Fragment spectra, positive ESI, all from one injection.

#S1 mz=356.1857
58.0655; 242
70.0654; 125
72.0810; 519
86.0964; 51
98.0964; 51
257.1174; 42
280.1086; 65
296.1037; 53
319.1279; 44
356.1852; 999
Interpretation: The ion is C21H26NO4+. Estimated probability 0.99. Eluted at 2.5 min.
Assigned peaks: 58.0655 C3H8N+; 70.0654 C4H8N+; 72.0810 C4H10N+; 86.0964 C5H12N+; 98.0964 C6H12N+; 257.1174 C16H17O3+ loss of C5H9NO; 280.1086 C18H16O3+•; 296.1037 C18H16O4+•; 356.1852 precursor

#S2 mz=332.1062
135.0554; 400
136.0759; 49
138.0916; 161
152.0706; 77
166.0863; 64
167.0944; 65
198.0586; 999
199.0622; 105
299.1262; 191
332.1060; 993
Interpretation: C16H18N3O3S+; most likely C16H17N3O3S as [M+H]+. No structure assigned. Estimated probability 0.99. Eluted at 2.3 min.
Assigned peaks: 135.0554 C7H7N2O+; 136.0759 C8H10NO+; 138.0916 C8H12NO+; 152.0706 C8H10NO2+; 166.0863 C9H12NO2+; 198.0586 C9H12NO2S+; 299.1262 C16H17N3O3+•; 332.1060 precursor
Candidates for C16H17N3O3S [M+H]+, with the chance of each: COc1c(CO)cnc(CSc2nc3ccc(O)cc3[nH]2)c1C (in silico) (0.15); COc1c(C)cnc(CSc2nc3ccc(O)cc3[nH]2)c1OC (0.08); none of these (0.77)

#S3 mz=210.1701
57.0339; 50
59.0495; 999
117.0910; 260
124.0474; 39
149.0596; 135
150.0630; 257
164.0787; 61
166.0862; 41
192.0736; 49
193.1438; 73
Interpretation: C9H24NO4+; most likely C9H20O4 as [M+NH4]+. No structure assigned. Class: Organooxygen compounds. Estimated probability 0.94. Eluted at 2.2 min.
Assigned peaks: 57.0339 C3H5O+; 59.0495 C3H7O+; 117.0910 C6H13O2+ loss of C3H11NO2; 193.1438 C9H21O4+ loss of NH3
Candidates for C9H20O4 [M+NH4]+, with the chance of each: 2-[2-(2-hydroxypropoxy)propoxy]propan-1-ol, CC(O)COC(C)COC(C)CO (0.08); 3-[3-(3-hydroxypropoxy)propoxy]propan-1-ol, OCCCOCCCOCCCO (0.08); none of these (0.84)

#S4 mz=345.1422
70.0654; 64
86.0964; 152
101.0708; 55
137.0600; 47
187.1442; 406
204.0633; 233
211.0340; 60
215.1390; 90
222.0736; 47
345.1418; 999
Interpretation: The ion is C16H22N2NaO5+. This ion alone may not settle the call. Estimated probability 0.95. Eluted at 2.5 min.
Assigned peaks: 70.0654 C4H8N+; 86.0964 C5H12N+; 101.0708 C4H9N2O+; 137.0600 C8H9O2+; 187.1442 C9H19N2O2+; 204.0633 C9H11NNaO3+; 211.0340 C8H7N2O5+; 215.1390 C10H19N2O3+; 222.0736 C9H13NNaO4+; 345.1418 precursor

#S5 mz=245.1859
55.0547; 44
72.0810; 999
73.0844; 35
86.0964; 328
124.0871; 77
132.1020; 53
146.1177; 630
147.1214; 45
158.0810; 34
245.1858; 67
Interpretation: C12H25N2O3+; most likely C12H24N2O3 as [M+H]+. No structure assigned. Class: Carboxylic acids and derivatives. Estimated probability 0.99. Eluted at 2.6 min.
Assigned peaks: 55.0547 C4H7+; 72.0810 C4H10N+; 86.0964 C5H12N+; 132.1020 C6H14NO2+; 146.1177 C7H16NO2+ loss of C5H9NO; 245.1858 precursor
Candidates for C12H24N2O3 [M+H]+, with the chance of each: COC(=O)C(CC(C)C)NC(=O)C(N)C(C)C (0.18); none of these (0.82)

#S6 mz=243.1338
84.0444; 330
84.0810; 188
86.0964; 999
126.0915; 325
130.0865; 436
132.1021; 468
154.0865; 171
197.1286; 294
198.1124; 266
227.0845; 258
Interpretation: C11H19N2O4+; most likely C11H18N2O4 as [M+H]+. No structure assigned. Estimated probability 0.70. Eluted at 2.4 min.
Assigned peaks: 84.0444 C4H6NO+; 84.0810 C5H10N+; 86.0964 C5H12N+; 126.0915 C7H12NO+; 130.0865 C6H12NO2+; 132.1021 C6H14NO2+; 154.0865 C8H12NO2+ loss of C3H7NO2; 197.1286 C10H17N2O2+ loss of CH2O2; 198.1124 C10H16NO3+ loss of CH3NO

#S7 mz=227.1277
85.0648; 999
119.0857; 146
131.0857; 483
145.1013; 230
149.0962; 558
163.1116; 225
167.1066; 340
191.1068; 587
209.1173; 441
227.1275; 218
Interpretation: [M+H]+ of C12H18O4. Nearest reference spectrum 12-hydroxyjasmonic acid, O=C(O)CC1CCC(=O)C1CC=CCCO; the fit is partial, so an isomer is as likely. Class: Lipids and lipid-like molecules > Fatty Acyls. Eluted at 2.5 min.
Assigned peaks: 85.0648 C5H9O+; 119.0857 C9H11+; 131.0857 C10H11+ loss of C2H8O4; 145.1013 C11H13+ loss of CH6O4; 149.0962 C10H13O+ loss of C2H6O3; 163.1116 C11H15O+ loss of CH2O2 + H2O; 167.1066 C10H15O2+ loss of C2H4O2; 191.1068 C12H15O2+ loss of 2 H2O; 209.1173 C12H17O3+ loss of H2O; 227.1275 precursor

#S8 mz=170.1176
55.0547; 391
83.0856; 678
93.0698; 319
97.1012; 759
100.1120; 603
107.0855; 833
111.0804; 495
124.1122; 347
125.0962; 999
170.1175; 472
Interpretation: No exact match. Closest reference: Azelaic acid, O=C(O)CCCCCCCC(=O)O ([M+H-H2O]+ 171.1016), shifted by -0.9840 (+HN -O). Ion formula C9H16NO2+. The link is tentative. Eluted at 2.5 min.
Assigned peaks: 55.0547 C4H7+; 83.0856 C6H11+ loss of C3H5NO2; 93.0698 C7H9+ loss of C2H7NO2; 97.1012 C7H13+ loss of C2H3NO2; 100.1120 C6H14N+ loss of C3H2O2; 107.0855 C8H11+ loss of CH5NO2; 111.0804 C7H11O+ loss of C2H5NO; 124.1122 C8H14N+ loss of CH2O2; 125.0962 C8H13O+ loss of CH3NO; 170.1175 precursor

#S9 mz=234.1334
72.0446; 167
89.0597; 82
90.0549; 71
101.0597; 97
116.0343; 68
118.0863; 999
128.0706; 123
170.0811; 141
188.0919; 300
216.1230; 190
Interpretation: C10H20NO5+; most likely C10H19NO5 as [M+H]+. No structure assigned. Class: Carboxylic acids and derivatives. Estimated probability 0.98. Eluted at 2.1 min.
Assigned peaks: 72.0446 C3H6NO+; 89.0597 C4H9O2+; 90.0549 C3H8NO2+; 101.0597 C5H9O2+; 116.0343 C4H6NO3+; 118.0863 C5H12NO2+; 128.0706 C6H10NO2+; 170.0811 C8H12NO3+ loss of C2H8O2; 188.0919 C8H14NO4+ loss of C2H6O; 216.1230 C10H18NO4+ loss of H2O

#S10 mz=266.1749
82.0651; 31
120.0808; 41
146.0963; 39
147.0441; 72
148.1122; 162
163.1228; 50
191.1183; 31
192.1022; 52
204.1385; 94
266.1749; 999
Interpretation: The ion is C15H24NO3+. Estimated probability 0.99. Eluted at 2.3 min.
Assigned peaks: 82.0651 C5H8N+; 120.0808 C8H10N+; 146.0963 C10H12N+; 148.1122 C10H14N+; 192.1022 C11H14NO2+ loss of C4H10O; 204.1385 C13H18NO+ loss of C2H6O2; 266.1749 precursor

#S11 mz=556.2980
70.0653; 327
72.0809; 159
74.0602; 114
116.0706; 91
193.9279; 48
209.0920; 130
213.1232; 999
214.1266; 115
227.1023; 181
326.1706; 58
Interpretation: C25H42N5O9+; most likely C25H41N5O9 as [M+H]+. No structure assigned. Class: Polypeptides. Estimated probability 0.97. Eluted at 2.2 min.
Assigned peaks: 70.0653 C4H8N+; 72.0809 C4H10N+; 74.0602 C3H8NO+; 116.0706 C5H10NO2+; 209.0920 C10H13N2O3+; 213.1232 C10H17N2O3+; 227.1023 C10H15N2O4+; 326.1706 C15H24N3O5+
Candidates for C25H41N5O9 [M+H]+, with the chance of each: CC(=O)NC(C(=O)NC(C(=O)NC(C(=O)N1CCCC1C(=O)N1CCCC1C(=O)O)C(C)C)C(C)O)C(C)O (in silico) (0.20); none of these (0.80)

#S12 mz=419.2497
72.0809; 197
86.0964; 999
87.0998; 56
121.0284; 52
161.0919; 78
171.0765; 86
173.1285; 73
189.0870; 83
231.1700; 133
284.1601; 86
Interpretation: C18H35N4O7+; most likely C18H34N4O7 as [M+H]+. No structure assigned. Estimated probability 0.94. Eluted at 2.2 min.
Assigned peaks: 72.0809 C4H10N+; 86.0964 C5H12N+; 121.0284 C7H5O2+; 161.0919 C6H13N2O3+; 171.0765 C7H11N2O3+; 173.1285 C8H17N2O2+; 189.0870 C7H13N2O4+; 231.1700 C11H23N2O3+; 284.1601 C13H22N3O4+
Candidates for C18H34N4O7 [M+H]+, with the chance of each: CC(C)CC(NC(=O)C(CO)NC(=O)C(N)C(C)O)C(=O)NC(C(=O)O)C(C)C (in silico) (0.06); CCC(C)C(NC(=O)C(CO)NC(=O)C(N)C(C)O)C(=O)NC(C(=O)O)C(C)C (in silico) (0.05); none of these (0.89)

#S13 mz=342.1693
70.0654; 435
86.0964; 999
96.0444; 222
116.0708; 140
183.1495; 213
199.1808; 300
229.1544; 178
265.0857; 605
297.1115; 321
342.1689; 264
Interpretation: The ion is C20H24NO4+. Estimated probability 0.98. Eluted at 2.6 min.
Assigned peaks: 70.0654 C4H8N+; 86.0964 C5H12N+; 96.0444 C5H6NO+; 116.0708 C5H10NO2+; 265.0857 C17H13O3+ loss of C3H11NO; 297.1115 C18H17O4+ loss of C2H7N; 342.1689 precursor

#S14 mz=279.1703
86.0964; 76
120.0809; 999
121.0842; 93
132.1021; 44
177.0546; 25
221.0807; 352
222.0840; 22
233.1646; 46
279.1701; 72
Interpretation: C15H22N2O3, seen as [M+H]+. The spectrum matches H-Phe-Leu-OH, CC(C)CC(NC(=O)C(N)Cc1ccccc1)C(=O)O (MSI level 2). The isomer Phenylalanylisoleucine (CCC(C)C(NC(=O)C(N)Cc1ccccc1)C(=O)O) fits about as well. Compound class: Organic acids and derivatives / Carboxylic acids and derivatives. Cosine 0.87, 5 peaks. Eluted at 2.4 min.
Assigned peaks: 86.0964 C5H12N+; 120.0809 C8H10N+; 132.1021 C6H14NO2+; 233.1646 C14H21N2O+ loss of CH2O2; 279.1701 precursor

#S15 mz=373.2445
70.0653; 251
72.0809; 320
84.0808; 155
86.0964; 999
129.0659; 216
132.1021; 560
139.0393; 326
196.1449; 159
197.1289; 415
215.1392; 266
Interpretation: C17H33N4O5+; most likely C17H32N4O5 as [M+H]+. No structure assigned. Estimated probability 0.94. Eluted at 2.5 min.
Assigned peaks: 70.0653 C4H8N+; 72.0809 C4H10N+; 84.0808 C5H10N+; 86.0964 C5H12N+; 129.0659 C5H9N2O2+; 132.1021 C6H14NO2+; 139.0393 C7H7O3+; 196.1449 C10H18N3O+; 197.1289 C10H17N2O2+; 215.1392 C10H19N2O3+

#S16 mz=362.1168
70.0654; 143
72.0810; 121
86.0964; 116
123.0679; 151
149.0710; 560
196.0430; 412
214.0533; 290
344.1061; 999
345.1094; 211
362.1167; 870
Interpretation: C17H20N3O4S+; most likely C17H19N3O4S as [M+H]+. No structure assigned. Class: Benzimidazoles. Estimated probability 0.99. Eluted at 2.6 min.
Assigned peaks: 70.0654 C4H8N+; 72.0810 C4H10N+; 86.0964 C5H12N+; 123.0679 C7H9NO+•; 149.0710 C8H9N2O+; 196.0430 C9H10NO2S+; 214.0533 C9H12NO3S+; 344.1061 C17H18N3O3S+ loss of H2O; 362.1167 precursor
Candidates for C17H19N3O4S [M+H]+, with the chance of each: 5-hydroxyomeprazole, COc1ccc2nc([S+]([O-])Cc3ncc(CO)c(OC)c3C)[nH]c2c1 (0.30); COc1ccc2nc(SCc3ncc(CO)c(OC)c3CO)[nH]c2c1 (in silico) (0.07); none of these (0.63)

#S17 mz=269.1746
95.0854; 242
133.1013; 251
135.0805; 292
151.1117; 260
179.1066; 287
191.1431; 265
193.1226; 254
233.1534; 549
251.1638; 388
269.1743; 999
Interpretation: Level 3: related to the [M+H-H2O]+ ion of Dihydroartemisinin, CC1CCC2C(C)C(O)OC3OC4(C)CCC1C32OO4, with +H2 (+2.0157 Da). That gives C15H25O4+. The link is tentative. Eluted at 2.3 min.
Assigned peaks: 95.0854 C7H11+; 133.1013 C10H13+; 135.0805 C9H11O+; 151.1117 C10H15O+; 191.1431 C13H19O+ loss of C2H6O3; 193.1226 C12H17O2+ loss of C3H8O2; 233.1534 C15H21O2+ loss of 2 H2O; 251.1638 C15H23O3+ loss of H2O; 269.1743 precursor

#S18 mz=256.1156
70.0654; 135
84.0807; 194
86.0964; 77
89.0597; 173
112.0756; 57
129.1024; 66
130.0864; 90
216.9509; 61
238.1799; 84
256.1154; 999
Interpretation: C10H19NNaO5+; most likely C10H19NO5 as [M+Na]+. No structure assigned. This ion alone may not settle the call. Estimated probability 0.93. Eluted at 2.1 min.
Assigned peaks: 70.0654 C4H8N+; 84.0807 C5H10N+; 86.0964 C5H12N+; 89.0597 C4H9O2+; 112.0756 C6H10NO+; 130.0864 C6H12NO2+; 256.1154 precursor

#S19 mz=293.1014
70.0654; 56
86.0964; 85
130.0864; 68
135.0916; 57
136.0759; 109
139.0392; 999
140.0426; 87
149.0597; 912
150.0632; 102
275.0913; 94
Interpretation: C15H17O6+; most likely C15H16O6 as [M+H]+. No structure assigned. Class: Linear 1,3-diarylpropanoids. Estimated probability 0.96. Eluted at 2.3 min.
Assigned peaks: 139.0392 C7H7O3+; 149.0597 C9H9O2+; 275.0913 C15H15O5+ loss of H2O
Candidates for C15H16O6 [M+H]+, with the chance of each: Oc1cc(O)c(CC(O)Cc2ccc(O)c(O)c2)c(O)c1 (0.10); Oc1cc(O)cc(CC(O)Cc2c(O)cc(O)cc2O)c1 (0.10); 2-[3-(2,4,6-trihydroxyphenyl)propyl]benzene-1,3,5-triol, Oc1cc(O)c(CCCc2c(O)cc(O)cc2O)c(O)c1 (0.05); none of these (0.75)

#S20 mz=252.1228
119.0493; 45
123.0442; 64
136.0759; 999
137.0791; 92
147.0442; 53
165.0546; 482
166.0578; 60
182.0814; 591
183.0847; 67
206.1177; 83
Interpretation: Putatively Tyr-C4:0 (C13H17NO4, [M+H]+): CCCC(=O)NC(Cc1ccc(O)cc1)C(=O)O. Eluted at 2.5 min.
Assigned peaks: 119.0493 C8H7O+; 123.0442 C7H7O2+; 136.0759 C8H10NO+ tyrosine immonium; 147.0442 C9H7O2+; 165.0546 C9H9O3+ from *C(Cc1ccc(O)cc1)C(=O)O; 182.0814 C9H12NO3+ from *NC(Cc1ccc(O)cc1)C(=O)O; 206.1177 C12H16NO2+ loss of CH2O2

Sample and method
Organism: Homo sapiens
MS platform: Q Exactive
Sample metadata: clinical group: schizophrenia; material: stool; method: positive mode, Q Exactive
Title: Schizophrenia and aging study
Keywords: Metabolomics, Stool, LC/MS
Accession: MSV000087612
